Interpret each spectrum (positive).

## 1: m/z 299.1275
107.049:999 "C7H7O+ (*Cc1cccc(O)c1)"
133.065:495 "C9H9O+ (loss of C9H10O3)"
145.065:257 "C10H9O+ (loss of C8H10O3)"
161.060:223 "C10H9O2+ (loss of C8H10O2)"
179.070:115 "C10H11O3+ (loss of C8H8O)"
187.076:361 "C12H11O2+ (loss of C6H8O2)"
205.087:118 "C12H13O3+ (loss of C6H6O)"
239.107:133 "C16H15O2+ (loss of C2H4O2)"
263.107:948 "C18H15O2+ (loss of 2 H2O)"
281.117:988 "C18H17O3+ (loss of H2O)"
Interpretation: [M+H]+ of Enterolactone (C18H18O4); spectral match. O=C1OCC(Cc2cccc(O)c2)C1Cc1cccc(O)c1. Elutes at 3.3 min.

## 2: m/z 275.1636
95.086:125 "C7H11+ (loss of C10H12O3)"
107.049:517 "C7H7O+ (loss of C10H16O2)"
109.101:118 "C8H13+ (loss of C9H10O3)"
133.065:243 "C9H9O+ (loss of C8H14O2)"
147.080:718 "C10H11O+ (loss of C7H12O2)"
147.117:111 "C11H15+ (loss of C6H8O3)"
159.080:115 "C11H11O+ (loss of C6H12O2)"
173.096:106 "C12H13O+ (loss of C5H10O2)"
229.159:360 "C16H21O+ (loss of CH2O2)"
275.165:999 "C17H23O3+ (precursor)"
Interpretation: Ion formula C17H23O3+; adduct and structure open. (p = 1.00). Elutes at 3.5 min.

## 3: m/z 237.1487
81.070:137 "C6H9+ (loss of C8H12O3)"
95.086:483 "C7H11+ (loss of C7H10O3)"
107.086:123 "C8H11+ (loss of C6H10O3)"
109.101:128 "C8H13+ (loss of C6H8O3)"
112.076:140
135.080:117 "C9H11O+ (loss of C5H10O2)"
159.117:295 "C12H15+ (loss of C2H6O3)"
177.128:230 "C12H17O+ (loss of C2H4O2)"
219.138:252 "C14H19O2+ (loss of H2O)"
237.147:999 "C14H21O3+ (precursor)"
Interpretation: Ion formula C14H21O3+; adduct and structure open. (p = 1.00). Elutes at 3.2 min.

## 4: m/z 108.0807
65.039:30 "C5H5+ (loss of C2H5N)"
67.055:176 "C5H7+ (loss of C2H3N)"
79.054:85 "C6H7+ (loss of CH3N)"
80.050:10 "C5H6N+ (loss of C2H4)"
81.070:81 "C6H9+ (loss of HCN)"
86.007:31
91.055:71 "C7H7+ (loss of NH3)"
93.058:102 "C6H7N+•"
105.070:18
108.081:999 "C7H10N+ (precursor)"
Interpretation: Ion formula C7H10N+; adduct and structure open. (p = 1.00). Elutes at 3.4 min.

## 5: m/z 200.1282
55.055:79 "C4H7+ (loss of C6H11NO3)"
74.097:72 "C4H12N+ (loss of C6H6O3)"
83.086:230 "C6H11+ (loss of C4H7NO3)"
126.092:999 "C7H12NO+ (loss of C3H6O2)"
127.095:38
200.128:384 "C10H18NO3+ (precursor)"
Interpretation: Ion formula C10H18NO3+; adduct and structure open. (p = 1.00). Elutes at 3.3 min.

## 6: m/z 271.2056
81.070:117 "C6H9+ (loss of C13H18O)"
107.086:111 "C8H11+ (loss of C11H16O)"
145.102:107 "C11H13+ (loss of C8H14O)"
147.117:119 "C11H15+ (loss of C8H12O)"
157.102:109 "C12H13+ (loss of C7H14O)"
161.132:172 "C12H17+ (loss of C7H10O)"
197.133:149 "C15H17+ (loss of C4H10O)"
213.164:118 "C16H21+ (loss of C3H6O)"
253.195:374 "C19H25+ (loss of H2O)"
271.206:999 "C19H27O+ (precursor)"
Interpretation: Ion formula C19H27O+; adduct and structure open. Likely class: Steroids and steroid derivatives. (p = 1.00). Elutes at 3.5 min.
Ranked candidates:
- Dehydroepiandrosterone, CC12CCC3C(CC=C4CC(O)CCC43C)C1CCC2=O as [M+H-H2O]+, p=0.30
- CC12CCCC=C1CCC1C2=CCC2(C)C(=O)CCC12 as [M+H]+, p=0.07
- CC12CCC3C(C(O)C=C4CCCCC43C)C1CCC2=O as [M+H-H2O]+, p=0.05
- CC12CCC3C(CC=C4CCCC(O)C43C)C1CCC2=O as [M+H-H2O]+, p=0.04
- CC12CCC3C(CC=C4CCC(O)CC43C)C1CCC2=O as [M+H-H2O]+, p=0.03
- something else, p=0.51

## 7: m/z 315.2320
85.065:538 "C5H9O+"
147.081:360 "C10H11O+ (loss of C11H20O)"
149.096:164 "C10H13O+ (loss of C11H18O)"
157.102:175 "C12H13+ (loss of C9H18O2)"
215.144:197 "C15H19O+ (loss of C6H12O)"
223.149:191
269.190:406 "C19H25O+ (loss of C2H6O)"
279.213:194
297.221:452 "C21H29O+ (loss of H2O)"
315.232:999 "C21H31O2+ (precursor)"
Interpretation: Ion formula C21H31O2+; adduct and structure open. (p = 1.00). Elutes at 3.5 min.

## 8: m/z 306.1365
95.086:411 "C7H11+"
146.027:509 "C5H8NO2S+ (loss of C8H16O3)"
180.102:886 "C10H14NO2+ (loss of C3H10O3S)"
181.105:440
182.108:264
201.095:999 "C10H17O2S+ (loss of C3H7NO3)"
228.106:537 "C11H18NO2S+ (loss of C2H6O3)"
242.122:276 "C12H20NO2S+ (loss of CH2O2 + H2O)"
288.126:750 "C13H22NO4S+ (loss of H2O)"
306.137:876 "C13H24NO5S+ (precursor)"
Interpretation: C13H24NO5S+; most likely C13H23NO5S as [M+H]+. No structure assigned. Likely class: Carboxylic acids and derivatives. (p = 0.95). Elutes at 3.2 min.

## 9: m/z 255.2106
81.070:125 "C6H9+ (loss of C13H18)"
119.086:86 "C9H11+ (loss of C10H16)"
121.101:102 "C9H13+ (loss of C10H14)"
133.102:98 "C10H13+ (loss of C9H14)"
145.101:107 "C11H13+ (loss of C8H14)"
147.117:119 "C11H15+ (loss of C8H12)"
159.117:158 "C12H15+ (loss of C7H12)"
173.133:114 "C13H17+ (loss of C6H10)"
199.148:57 "C15H19+ (loss of C4H8)"
255.211:999 "C19H27+ (precursor)"
Interpretation: Ion formula C19H27+; adduct and structure open. (p = 1.00). Elutes at 3.5 min.

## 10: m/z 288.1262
87.027:80 "C4H7S+"
90.977:195
95.086:108 "C7H11+ (loss of C6H11NO4S)"
114.038:42 "C5H8NS+ (loss of C8H14O4)"
201.094:158 "C10H17O2S+ (loss of C3H5NO2)"
220.936:40
228.107:129
242.121:999 "C12H20NO2S+ (loss of CH2O2)"
243.125:80
288.126:309 "C13H22NO4S+ (precursor)"
Interpretation: Ion formula C13H22NO4S+; adduct and structure open. Likely class: Carboxylic acids and derivatives. (p = 0.91). Elutes at 3.1 min.

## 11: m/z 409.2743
113.096:166 "C7H13O+"
145.102:67 "C11H13+"
155.085:68 "C12H11+"
157.101:152 "C12H13+"
195.117:168 "C15H15+"
209.133:98 "C16H17+"
223.149:90 "C17H19+ (loss of C10H18O3)"
251.180:172 "C19H23+ (loss of C8H14O3)"
363.270:157 "C26H35O+ (loss of CH2O2)"
409.273:999 "C27H37O3+ (precursor)"
Interpretation: Ion formula C27H37O3+; adduct and structure open. (p = 0.98). Elutes at 3.5 min.

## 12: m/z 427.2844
81.070:191 "C6H9+"
95.086:115 "C7H11+"
109.102:185 "C8H13+"
113.096:251 "C7H13O+"
157.102:236 "C12H13+"
183.117:116 "C14H15+"
251.181:317
381.281:112
409.273:734 "C27H37O3+ (loss of H2O)"
427.284:999 "C27H39O4+ (precursor)"
Interpretation: Ion formula C27H39O4+; adduct and structure open. Likely class: Steroids and steroid derivatives. (p = 1.00). Elutes at 3.5 min.

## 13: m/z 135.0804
55.018:117 "C3H3O+ (loss of C6H8)"
79.054:235 "C6H7+ (loss of C3H4O)"
91.054:176 "C7H7+ (loss of C2H4O)"
93.070:225 "C7H9+ (loss of C2H2O)"
105.070:32 "C8H9+ (loss of CH2O)"
106.073:124
107.049:59 "C7H7O+ (loss of C2H4)"
107.086:210 "C8H11+ (loss of CO)"
117.070:39 "C9H9+ (loss of H2O)"
135.081:999 "C9H11O+ (precursor)"
Interpretation: Ion formula C9H11O+; adduct and structure open. (p = 1.00). Elutes at 3.2 min.

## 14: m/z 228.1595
70.066:131 "C4H8N+ (loss of C8H14O3)"
86.097:169 "C5H12N+ (loss of C7H10O3)"
93.070:28
138.128:105 "C9H16N+ (loss of C3H6O3)"
210.149:847 "C12H20NO2+ (loss of H2O)"
211.152:75
228.160:999 "C12H22NO3+ (precursor)"
Interpretation: Ion formula C12H22NO3+; adduct and structure open. (p = 0.99). Elutes at 3.1 min.

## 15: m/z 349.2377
105.070:168 "C8H9+"
119.086:118 "C9H11+"
145.101:52 "C11H13+"
147.117:305 "C11H15+"
193.123:999 "C12H17O2+ (loss of C9H16O2)"
229.143:300 "C12H21O4+ (loss of C9H12)"
230.147:62
313.213:103
331.227:67 "C21H31O3+ (loss of H2O)"
349.238:767 "C21H33O4+ (precursor)"
Interpretation: Ion formula probably C21H33O4+. (p = 0.83). Elutes at 3.1 min.
Ranked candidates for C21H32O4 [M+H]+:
- Alfadolone, CC12CC(=O)C3C(CCC4CC(O)CCC43C)C1CCC2C(=O)CO, p=0.36
- something else, p=0.64

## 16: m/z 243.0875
67.055:8 "C5H7+ (loss of C7H4N4O2)"
81.070:16
164.083:14
172.087:164 "C10H10N3+ (loss of C2HNO2)"
183.118:9
198.066:29 "C11H8N3O+ (loss of CH3NO)"
200.082:38 "C11H10N3O+ (loss of HNCO)"
216.077:146 "C11H10N3O2+ (loss of HCN)"
218.094:9
243.088:999 "C12H11N4O2+ (precursor)"
Interpretation: [M+H]+ of C12H10N4O2: lumichrome, Cc1cc2nc3[nH]c(=O)[nH]c(=O)c3nc2cc1C. Likely class: Pteridines and derivatives. (p = 0.93). Elutes at 3.2 min.
Ranked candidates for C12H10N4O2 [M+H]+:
- lumichrome, Cc1cc2nc3[nH]c(=O)[nH]c(=O)c3nc2cc1C, p=0.93
- something else, p=0.07

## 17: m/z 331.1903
107.086:388 "C8H11+"
131.086:508 "C10H11+"
133.101:327 "C10H13+ (loss of C10H14O4)"
187.149:407 "C14H19+ (loss of C6H8O4)"
243.159:782 "C13H23O4+ (loss of C7H4)"
267.174:558 "C19H23O+ (loss of CH2O2 + H2O)"
285.185:444 "C19H25O2+ (loss of CH2O2)"
313.180:414 "C20H25O3+ (loss of H2O)"
313.216:531
331.191:999 "C20H27O4+ (precursor)"
Interpretation: Ion formula C20H27O4+; adduct and structure open. (p = 1.00). Elutes at 3.5 min.

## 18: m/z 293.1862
108.081:342 "C7H10N+ (loss of C9H15NO3)"
126.091:96 "C7H12NO+ (loss of C9H13NO2)"
150.092:203 "C9H12NO+ (loss of C7H13NO2)"
168.102:999 "C9H14NO2+ (loss of C7H11NO)"
169.106:35
194.118:91 "C11H16NO2+ (loss of C5H9NO)"
275.177:33
293.187:115 "C16H25N2O3+ (precursor)"
Interpretation: Ion formula C16H25N2O3+; adduct and structure open. (p = 0.98). Elutes at 3.1 min.

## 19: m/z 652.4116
87.044:154 "C4H7O2+"
89.060:999 "C4H9O2+"
131.070:35 "C6H11O3+"
133.086:590 "C6H13O3+"
177.112:117 "C8H17O4+"
Interpretation: Tentative: HO-PEG14-OH (C28H58O15, [M+NH4]+), OCCOCCOCCOCCOCCOCCOCCOCCOCCOCCOCCOCCOCCOCCO, or a close isomer. Elutes at 3.1 min.

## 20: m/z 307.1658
122.060:333 "C7H8NO+ (loss of C9H15NO3)"
138.092:535 "C8H12NO+ (loss of C8H11NO3)"
150.055:608 "C8H8NO2+ (loss of C8H15NO2)"
164.071:286 "C9H10NO2+ (loss of C7H13NO2)"
181.105:267
230.117:201 "C14H16NO2+ (loss of C2H7NO2)"
244.134:241 "C15H18NO2+ (loss of CH5NO2)"
272.128:585 "C16H18NO3+ (loss of H2O + NH3)"
289.154:999 "C16H21N2O3+ (loss of H2O)"
290.138:259 "C16H20NO4+ (loss of NH3)"
Interpretation: Ion formula C16H23N2O4+; adduct and structure open. (p = 0.98). Elutes at 3.5 min.

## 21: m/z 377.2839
81.070:111 "C6H9+"
95.086:95 "C7H11+"
109.102:209 "C8H13+"
157.101:182 "C12H13+"
171.117:101 "C13H15+"
223.149:258 "C17H19+ (loss of C10H18O)"
238.039:207
249.165:91 "C19H21+ (loss of C8H16O)"
251.180:302 "C19H23+ (loss of C8H14O)"
377.284:999 "C27H37O+ (precursor)"
Interpretation: Ion formula C27H37O+; adduct and structure open. (p = 0.92). Elutes at 3.4 min.

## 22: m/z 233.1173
131.086:369 "C10H11+ (loss of C4H6O3)"
133.065:284 "C9H9O+ (loss of C5H8O2)"
145.065:262 "C10H9O+ (loss of C4H8O2)"
145.101:388 "C11H13+ (loss of C3H4O3)"
169.101:512 "C13H13+ (loss of CH2O2 + H2O)"
173.096:470 "C12H13O+ (loss of C2H4O2)"
187.112:641 "C13H15O+ (loss of CH2O2)"
187.148:301
215.107:575 "C14H15O2+ (loss of H2O)"
233.117:999 "C14H17O3+ (precursor)"
Interpretation: C14H17O3+; most likely C14H16O3 as [M+H]+. No structure assigned. (p = 0.77). Elutes at 3.5 min.

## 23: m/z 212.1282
55.055:288 "C4H7+ (loss of C7H11NO3)"
83.086:698 "C6H11+ (loss of C5H7NO3)"
97.101:82 "C7H13+ (loss of C4H5NO3)"
98.060:79 "C5H8NO+ (loss of C6H10O2)"
126.091:999 "C7H12NO+ (loss of C4H6O2)"
138.128:136 "C9H16N+ (loss of C2H2O3)"
152.107:81 "C9H14NO+ (loss of C2H4O2)"
166.123:205 "C10H16NO+ (loss of CH2O2)"
194.118:421 "C11H16NO2+ (loss of H2O)"
212.128:475 "C11H18NO3+ (precursor)"
Interpretation: Ion formula C11H18NO3+; adduct and structure open. (p = 1.00). Elutes at 3.4 min.

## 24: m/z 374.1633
170.094:43
186.105:290 "C13H14O+•"
213.128:50 "C15H17O+ (loss of C2H11NO5S)"
241.123:216 "C16H17O2+ (loss of CH11NO4S)"
259.133:999 "C16H19O3+ (loss of CH9NO3S)"
260.136:70
293.122:180 "C16H21O3S+ (loss of CH7NO3)"
304.350:50
321.116:777 "C17H21O4S+ (loss of 2 H2O + NH3)"
322.118:78
Interpretation: C17H28NO6S+; most likely C17H24O6S as [M+NH4]+. No structure assigned. (p = 0.94). Elutes at 3.3 min.

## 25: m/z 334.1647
107.049:345 "C7H7O+"
133.065:578 "C9H9O+"
145.065:102 "C10H9O+ (loss of C8H15NO4)"
161.060:60 "C10H9O2+ (loss of C8H15NO3)"
187.076:280 "C12H11O2+ (loss of C6H13NO3)"
205.086:113 "C12H13O3+ (loss of C6H11NO2)"
239.107:54 "C16H15O2+ (loss of C2H9NO3)"
263.107:183 "C18H15O2+ (loss of H9NO3)"
281.117:999 "C18H17O3+ (loss of 2 H2O + NH3)"
282.120:101
Interpretation: C18H24NO5+; most likely C18H20O5 as [M+NH4]+. No structure assigned. (p = 0.99). Elutes at 3.3 min.

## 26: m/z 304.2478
67.055:155 "C5H7+"
81.070:264 "C6H9+"
95.086:325 "C7H11+"
109.102:207 "C8H13+ (loss of C8H21NO4)"
180.103:148
223.084:202
250.217:307 "C16H28NO+ (loss of 3 H2O)"
268.227:999 "C16H30NO2+ (loss of 2 H2O)"
286.237:643 "C16H32NO3+ (loss of H2O)"
304.248:572 "C16H34NO4+ (precursor)"
Interpretation: C16H34NO4+; most likely C16H33NO4 as [M+H]+. No structure assigned. (p = 0.95). Elutes at 3.1 min.

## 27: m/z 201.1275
117.070:106 "C9H9+ (loss of C5H8O)"
131.086:118 "C10H11+ (loss of C4H6O)"
131.974:123
155.086:104 "C12H11+ (loss of C2H6O)"
155.975:95
157.101:77 "C12H13+ (loss of C2H4O)"
159.117:186 "C12H15+ (loss of C2H2O)"
177.956:83
183.117:283 "C14H15+ (loss of H2O)"
201.128:999 "C14H17O+ (precursor)"
Interpretation: Ion formula C14H17O+; adduct and structure open. (p = 0.99). Elutes at 3.2 min.

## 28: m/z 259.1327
86.097:114
146.118:31
186.104:999 "C13H14O+•"
187.108:73
199.112:204 "C14H15O+ (loss of C2H4O2)"
213.128:30
244.109:107 "C15H16O3+•"
259.133:411 "C16H19O3+ (precursor)"
Interpretation: The ion is best explained as C16H19O3+. Elutes at 3.1 min.

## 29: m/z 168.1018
84.960:168
108.081:999 "C7H10N+ (loss of C2H4O2)"
150.091:59 "C9H12NO+ (loss of H2O)"
168.102:170 "C9H14NO2+ (precursor)"
Interpretation: C9H14NO2+; most likely C9H13NO2 as [M+H]+. No structure assigned. (p = 0.99). Elutes at 3.4 min.

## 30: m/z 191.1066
105.070:236 "C8H9+ (loss of C4H6O2)"
131.086:403 "C10H11+ (loss of C2H4O2)"
139.982:108
145.102:677 "C11H13+ (loss of CH2O2)"
149.096:150 "C10H13O+ (loss of C2H2O)"
155.086:111 "C12H11+ (loss of 2 H2O)"
163.112:266 "C11H15O+ (loss of CO)"
167.978:314
173.097:378 "C12H13O+ (loss of H2O)"
191.106:999 "C12H15O2+ (precursor)"
Interpretation: Ion formula C12H15O2+; adduct and structure open. (p = 1.00). Elutes at 3.0 min.

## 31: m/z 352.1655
120.081:53 "C8H10N+ phenylalanine immonium"
130.065:359 "C9H8N+ indolylmethyl (quinolinium)"
132.081:283 "C9H10N+ (*Cc1c[nH]c2ccccc12)"
144.081:344 "C10H10N+"
146.060:46 "C9H8NO+"
159.092:999 "C10H11N2+ tryptophan immonium"
170.060:218 "C11H8NO+ (loss of C9H14N2O2)"
197.131:42
335.139:329 "C20H19N2O3+ (loss of NH3)"
Interpretation: [M+H]+, C20H21N3O3, NC(Cc1c[nH]c2ccccc12)C(=O)NC(Cc1ccccc1)C(=O)O, Trp-Phe [level 2]. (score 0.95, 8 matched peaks). Elutes at 3.2 min.

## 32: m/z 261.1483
71.050:51 "C4H7O+ (loss of C12H14O2)"
99.044:334 "C5H7O2+ (loss of C11H14O)"
147.044:144 "C9H7O2+ (loss of C7H14O)"
163.076:122 "C10H11O2+ (loss of C6H10O)"
165.055:999 "C9H9O3+ (loss of C7H12)"
197.096:51 "C14H13O+ (loss of C2H8O2)"
199.112:102 "C14H15O+ (loss of C2H6O2)"
215.144:91 "C15H19O+ (loss of CH2O2)"
215.180:60
261.149:237 "C16H21O3+ (precursor)"
Interpretation: Ion formula C16H21O3+; adduct and structure open. (p = 1.00). Elutes at 3.4 min.

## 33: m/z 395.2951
81.070:269 "C6H9+"
107.086:160 "C8H11+"
109.102:221 "C8H13+"
145.102:172 "C11H13+"
157.102:156 "C12H13+"
183.118:87
251.180:232 "C19H23+ (loss of C8H16O2)"
269.191:94 "C19H25O+ (loss of C8H14O)"
377.286:446 "C27H37O+ (loss of H2O)"
395.297:999 "C27H39O2+ (precursor)"
Interpretation: Ion formula C27H39O2+; adduct and structure open. Likely class: Steroids and steroid derivatives. (p = 1.00). Elutes at 3.4 min.

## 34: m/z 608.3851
87.044:121 "C4H7O2+"
89.060:999 "C4H9O2+"
131.070:40
133.086:548 "C6H13O3+"
177.112:132 "C8H17O4+"
Interpretation: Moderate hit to HO-PEG13-OH, OCCOCCOCCOCCOCCOCCOCCOCCOCCOCCOCCOCCOCCO; C26H54O14 as [M+NH4]+. The formula is firmer than the structure. Elutes at 3.0 min.

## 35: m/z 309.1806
55.055:106 "C4H7+"
71.086:187 "C5H11+"
83.086:307 "C6H11+"
99.081:97 "C6H11O+"
126.091:999 "C7H12NO+ (loss of C9H13NO3)"
139.050:200 "C6H7N2O2+ (loss of C10H18O2)"
166.087:293 "C9H12NO2+ (loss of C7H13NO2)"
291.135:82
291.171:355 "C16H23N2O3+ (loss of H2O)"
309.179:48 "C16H25N2O4+ (precursor)"
Interpretation: Ion formula probably C16H25N2O4+. Another ion of the same compound would help confirm this. (p = 0.59). Elutes at 3.1 min.

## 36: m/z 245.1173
69.070:236 "C5H9+ (loss of C10H8O3)"
97.065:193 "C6H9O+ (loss of C9H8O2)"
121.065:212 "C8H9O+ (loss of C7H8O2)"
121.089:141
147.044:613 "C9H7O2+ (loss of C6H10O)"
149.060:753 "C9H9O2+ (loss of C6H8O)"
185.133:132
194.118:146
227.108:141
245.117:999 "C15H17O3+ (precursor)"
Interpretation: Ion formula C15H17O3+; adduct and structure open. (p = 0.99). Elutes at 3.4 min.

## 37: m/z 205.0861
145.065:999 "C10H9O+ (loss of C2H4O2)"
145.102:63
146.069:34
159.081:189 "C11H11O+ (loss of CH2O2)"
187.076:355 "C12H11O2+ (loss of H2O)"
205.086:331 "C12H13O3+ (precursor)"
Interpretation: Ion formula C12H13O3+; adduct and structure open. (p = 1.00). Elutes at 3.3 min.

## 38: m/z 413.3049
81.070:345
109.101:389 "C8H13+"
145.101:189 "C11H13+"
157.102:235 "C12H13+"
209.132:185 "C16H17+"
223.149:186 "C17H19+ (loss of C10H22O3)"
251.180:308 "C19H23+ (loss of C8H18O3)"
377.285:513 "C27H37O+ (loss of 2 H2O)"
395.296:886 "C27H39O2+ (loss of H2O)"
413.306:999 "C27H41O3+ (precursor)"
Interpretation: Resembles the [M+H-2H2O]+ spectrum of 5beta-Bufol (CC(CCCC(C)(O)CO)C1CCC2C3C(O)CC4CC(O)CCC4(C)C3CC(O)C12C, m/z 417.3363); the precursor differs by -H4. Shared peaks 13, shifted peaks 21. That gives C27H41O3+. Treat the relationship as a lead only. Elutes at 3.4 min.

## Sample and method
Source: Rattus norvegicus
Instrument: Q Exactive
Preparation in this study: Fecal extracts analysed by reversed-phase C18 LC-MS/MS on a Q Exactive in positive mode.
Material: feces
Treatment: prebiotic diet
Setting: normal light-dark cycle
Title: ONR Primary - Rat - fecal
